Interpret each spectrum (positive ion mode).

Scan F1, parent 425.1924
strong (>30%): 112.0758 [C6H10NO+] 263.1392 [C14H19N2O3+] 305.1497 [C16H21N2O4+] 389.1709 [C20H25N2O6+ loss of 2 H2O] 425.1920 [C20H29N2O8+ precursor]
medium (5-30%): 120.0808 [C8H10N+] 129.1023 [C6H13N2O+] 136.0757 [C8H10NO+] 166.0863 [C9H12NO2+] 214.1078 [C10H16NO4+] 232.1178 [C10H18NO5+] 264.1429 287.1389 [C16H19N2O3+] 306.1532 341.1499 [C19H21N2O4+ loss of CH8O4] 390.1748 407.1812 [C20H27N2O7+ loss of H2O]
weak (<5%): 196.0967 [C10H14NO3+] 208.0968 [C11H14NO3+] 213.1237 [C10H17N2O3+] 259.1440 [C15H19N2O2+] 328.1393 [C15H22NO7+ loss of C5H7NO]
Result: C20H29N2O8+; most likely C20H28N2O8 as [M+H]+. No structure assigned. tR 1.9 min.

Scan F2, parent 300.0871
strong (>30%): 282.0761 [C16H12NO4+ loss of H2O]
medium (5-30%): 211.1077 238.0863 [C15H12NO2+ loss of CH2O3] 254.0811 [C15H12NO3+ loss of CH2O2] 264.0656 [C16H10NO3+ loss of 2 H2O] 283.0795 300.0866 [C16H14NO5+ precursor]
weak (<5%): 132.1019 137.0234 169.0608
Result: Tentative composition C16H14NO5+. tR 1.9 min.

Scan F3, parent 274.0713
strong (>30%): 228.0656 [C13H10NO3+ loss of CH2O2] 246.0762 [C13H12NO4+ loss of CO] 274.0710 [C14H12NO5+ precursor]
weak (<5%): 132.0656 157.0650 182.0601 184.0758 200.0705 201.0546 210.0549 229.0692 247.0798 257.0919 269.0921
Result: C14H12NO5+; most likely C14H11NO5 as [M+H]+. No structure assigned. tR 2.0 min.

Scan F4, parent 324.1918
strong (>30%): 153.1387 [C9H17N2+] 181.1336 [C10H17N2O+] 209.1285 [C11H17N2O2+]
medium (5-30%): 128.0706 [C6H10NO2+] 130.0863 [C6H12NO2+] 210.1321 227.1390 [C11H19N2O3+ loss of C5H7NO] 324.1893 [C16H26N3O4+ precursor]
weak (<5%): 154.1420 182.1369 211.1075 278.1025 296.2083 306.0606
Result: C16H26N3O4+; most likely C16H25N3O4 as [M+H]+. No structure assigned. tR 2.0 min.

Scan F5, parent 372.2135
strong (>30%): 169.1700 [C10H21N2+] 197.1649 [C11H21N2O+] 225.1599 [C12H21N2O2+]
medium (5-30%): 100.1121 [C6H14N+] 129.1023 [C6H13N2O+] 148.0605 [C5H10NO4+] 198.1683 259.1291 [C11H19N2O5+] 372.2131 [C17H30N3O6+ precursor]
weak (<5%): 116.0707 130.0862 147.1129 160.0605 170.1732 180.0768 196.1446 197.1287 [C10H17N2O2+] 226.1632 273.1442 326.2070
Result: C17H30N3O6+; most likely C17H29N3O6 as [M+H]+. No structure assigned. tR 2.0 min.

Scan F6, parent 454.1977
strong (>30%): 136.0758 [C8H10NO+] 148.0757 [C9H10NO+] 217.1338 [C13H17N2O+] 245.1286 [C14H17N2O2+] 273.1235 [C15H17N2O3+] 357.1446 [C19H21N2O5+ loss of C5H7NO]
medium (5-30%): 167.1543 [C10H19N2+] 194.0815 [C10H12NO3+] 195.1493 [C11H19N2O+] 218.1374 223.1443 [C12H19N2O2+] 274.1272 358.1479 454.1966 [C24H28N3O6+ precursor]
weak (<5%): 116.0707 129.1023 [C6H13N2O+] 137.0791 246.1321 311.1389 322.2130
Result: C24H28N3O6+; most likely C24H27N3O6 as [M+H]+. No structure assigned. tR 2.1 min.

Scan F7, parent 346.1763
strong (>30%): 128.1071 [C7H14NO+] 132.0808 [C9H10N+] 174.1126 [C8H16NO3+] 201.1386 [C13H17N2+] 229.1337 [C14H17N2O+] 249.1235 [C13H17N2O3+ loss of C5H7NO] 257.1285 [C15H17N2O2+ loss of C3H7NO2] 346.1762 [C18H24N3O4+ precursor]
medium (5-30%): 120.0809 [C8H10N+] 132.1019 [C6H14NO2+] 156.1021 [C8H14NO2+] 187.1078 [C8H15N2O3+] 201.1245 [C9H17N2O3+] 202.1420 250.1270 305.1496 [C16H21N2O4+ loss of C2H3N] 328.1655 [C18H22N3O3+ loss of H2O]
weak (<5%): 112.0758 155.1180 199.1077 230.1373 258.1322
Result: Formula only (level 4): C18H23N3O4, [M+H]+. tR 2.1 min.

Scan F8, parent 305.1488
strong (>30%): 112.0758 [C6H10NO+] 305.1487 [C16H21N2O4+ precursor]
medium (5-30%): 128.1070 [C7H14NO+] 208.0970 [C11H14NO3+ loss of C5H7NO] 259.1443 [C15H19N2O2+ loss of CH2O2] 263.1392 [C14H19N2O3+ loss of C2H2O] 264.1427
weak (<5%): 113.0791 265.1153 287.1387 [C16H19N2O3+ loss of H2O]
Result: C16H21N2O4+; most likely C16H20N2O4 as [M+H]+. No structure assigned. tR 2.1 min.
Possible structures for C16H20N2O4 [M+H]+ (probability): CC(=O)N1CCCC1C(=O)NC(Cc1ccccc1)C(=O)O: 0.23 | CC(=O)NC(Cc1ccccc1)C(=O)N1CCCC1C(=O)O: 0.04 | none of these: 0.73

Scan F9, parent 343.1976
strong (>30%): 343.1978 [C15H27N4O5+ precursor]
medium (5-30%): 228.1708 [C11H22N3O2+] 254.1500 [C12H20N3O3+ loss of C3H7NO2] 272.1606 [C12H22N3O4+ loss of C3H5NO] 325.1872 [C15H25N4O4+ loss of H2O]
weak (<5%): 115.0867 [C5H11N2O+] 116.0708 [C5H10NO2+] 128.1071 [C7H14NO+] 140.0707 [C7H10NO2+] 182.0925 [C8H12N3O2+] 184.1080 [C8H14N3O2+] 185.1283 [C9H17N2O2+] 208.1442 [C11H18N3O+] 209.1285 [C11H17N2O2+] 214.0862 [C13H12NO2+] 230.1137 [C9H16N3O4+] 255.1342 [C12H19N2O4+ loss of C3H8N2O] 255.1535 297.1918 [C14H25N4O3+ loss of CH2O2] 298.0710 326.0659 326.1906
Result: Tentative composition C15H27N4O5+. tR 2.1 min.

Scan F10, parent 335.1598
strong (>30%): 142.0863 [C7H12NO2+] 152.0706 [C8H10NO2+] 317.1496 [C17H21N2O4+ loss of H2O] 335.1601 [C17H23N2O5+ precursor]
medium (5-30%): 112.0757 [C6H10NO+] 229.1545 238.1074 [C12H16NO4+ loss of C5H7NO] 263.1390 [C14H19N2O3+ loss of C3H4O2] 305.1495 [C16H21N2O4+ loss of CH2O]
weak (<5%): 124.0757 143.0897 153.0739 192.1019 [C11H14NO2+] 206.0555 208.0968 220.0966 253.0861 289.1544 294.0584 294.1119 318.1530
Result: C17H23N2O5+; most likely C17H22N2O5 as [M+H]+. No structure assigned. tR 2.1 min.

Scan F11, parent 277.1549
strong (>30%): 136.0757 [C8H10NO+] 277.1547 [C15H21N2O3+ precursor]
medium (5-30%): 107.0491 [C7H7O+] 171.1128 [C8H15N2O2+] 204.1384 232.1333 [C14H18NO2+ loss of CH3NO] 249.1598 [C14H21N2O2+ loss of CO]
weak (<5%): 115.0754 137.0790 250.1633
Result: [M+H]+ of C15H20N2O3. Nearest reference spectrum Cyclo(Tyr-Leu), CC(C)CC1NC(=O)C(Cc2ccc(O)cc2)NC1=O; the fit is partial, so an isomer is as likely. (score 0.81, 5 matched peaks). tR 2.2 min.

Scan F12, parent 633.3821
strong (>30%): 199.1805 [C11H23N2O+] 227.1755 [C12H23N2O2+]
medium (5-30%): 175.1082 [C7H15N2O3+] 185.0921 [C8H13N2O3+] 189.0869 [C7H13N2O4+] 201.1236 [C9H17N2O3+] 203.1027 [C8H15N2O4+] 207.0976 [C7H15N2O5+] 228.1794 246.1084 [C9H16N3O5+] 272.1244 [C11H18N3O5+] 281.2221 [C16H29N2O2+] 284.1604 [C13H22N3O4+] 290.1345 [C11H20N3O6+] 296.1974 [C15H26N3O3+] 308.1457 [C11H22N3O7+] 326.2438 [C17H32N3O3+] 371.1931 [C16H27N4O6+] 389.2026 [C16H29N4O7+] 409.2816 427.2919 510.3270
Result: C28H53N6O10+; most likely C28H52N6O10 as [M+H]+. No structure assigned. tR 2.2 min.

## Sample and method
Organism: Chitinophaga sp. YR627
MS platform: Q Exactive
Study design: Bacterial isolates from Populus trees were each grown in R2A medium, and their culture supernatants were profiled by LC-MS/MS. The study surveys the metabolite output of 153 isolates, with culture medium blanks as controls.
Sample: strain: Chitinophaga sp. YR627; material: culture supernatant; extract: methanol-water (1:1); medium: R2A; method: C18 reverse phase, positive mode, Q Exactive
Project: Populus trees 153 microbial isolates
Tags: Populus tree, Plant-microbiome
MassIVE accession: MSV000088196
